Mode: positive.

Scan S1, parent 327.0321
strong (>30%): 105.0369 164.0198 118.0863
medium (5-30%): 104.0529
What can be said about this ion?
Unassigned. Elutes at 4.3 min.

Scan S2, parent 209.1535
strong (>30%): 167.1431 [C11H19O+ loss of C2H2O] 151.1118 [C10H15O+ loss of C3H6O] 83.0855 [C6H11+] 83.0491 [C5H7O+]
medium (5-30%): 209.1535 [C13H21O2+ precursor] 109.1013 [C8H13+] 55.0546 [C4H7+] 107.0857 [C8H11+] 133.1015 [C10H13+ loss of C3H8O2] 125.0958 [C8H13O+ loss of C5H8O] 123.1170 [C9H15+ loss of C4H6O2] 191.0336 109.0649 [C7H9O+] 173.1322 [C13H17+ loss of 2 H2O] 149.1321 [C11H17+ loss of C2H4O2] 97.0648 [C6H9O+] 121.1013 [C9H13+ loss of C4H8O2] 153.0908 [C9H13O2+ loss of C4H8] 97.1013 [C7H13+] 111.0805 [C7H11O+ loss of C6H10O] 191.1428 [C13H19O+ loss of H2O] 93.0699 [C7H9+]
What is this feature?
The ion is C13H21O2+. Estimated probability 1.00. Elutes at 4.4 min.

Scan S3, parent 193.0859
strong (>30%): 193.0860 [C11H13O3+ precursor] 175.0754 [C11H11O2+ loss of H2O]
medium (5-30%): 143.0492 [C10H7O+ loss of CH6O2] 115.0543 [C9H7+ loss of C2H6O3] 161.0598 [C10H9O2+ loss of CH4O]
weak (<5%): 151.0754 [C9H11O2+ loss of C2H2O] 133.0649 [C9H9O+ loss of C2H4O2] 147.0804 [C10H11O+ loss of CH2O2]
What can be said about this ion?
The ion is C11H13O3+. Estimated probability 1.00. Elutes at 4.4 min.

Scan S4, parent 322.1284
strong (>30%): 175.0754 [C11H11O2+] 161.0598 [C10H9O2+] 120.0656 [C4H10NO3+] 102.0550 [C4H8NO2+]
medium (5-30%): 74.0601 [C3H8NO+] 203.0703 [C12H11O3+] 56.0498 [C3H6N+] 276.1235 [C15H18NO4+ loss of CH2O2]
weak (<5%): 160.0517
Annotation?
C16H20NO6+; most likely C16H19NO6 as [M+H]+. No structure assigned. Estimated probability 0.79. Elutes at 4.4 min.

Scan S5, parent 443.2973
strong (>30%): 443.2976 [C20H39N6O5+ precursor] 86.0964 [C5H12N+] 175.1189 [C6H15N4O2+] 271.1763 [C12H23N4O3+]
medium (5-30%): 156.1132 [C7H14N3O+] 158.0924 [C6H12N3O2+] 128.1070 [C7H14NO+] 70.0652 [C4H8N+] 115.0866 [C5H11N2O+] 112.0869 [C5H10N3+]
weak (<5%): 116.0708 [C5H10NO2+] 269.1858 [C14H25N2O3+] 60.0558 288.2038 [C12H26N5O3+]
Annotation?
C20H39N6O5+; most likely C20H38N6O5 as [M+H]+. No structure assigned. Estimated probability 0.98. Elutes at 4.4 min.
Ranked candidates for C20H38N6O5 [M+H]+: 30% Leupeptin acid, CC(=O)NC(CC(C)C)C(=O)NC(CC(C)C)C(=O)NC(CCCN=C(N)N)C(=O)O | 70% not listed

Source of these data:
Source: Arabidopsis thaliana
Mass spectrometer: Q Exactive
Genotype: tt4-2 mutant expressing kava SPS1
Title: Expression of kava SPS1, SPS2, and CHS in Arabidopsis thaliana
Keywords: kava, Piper methysticum
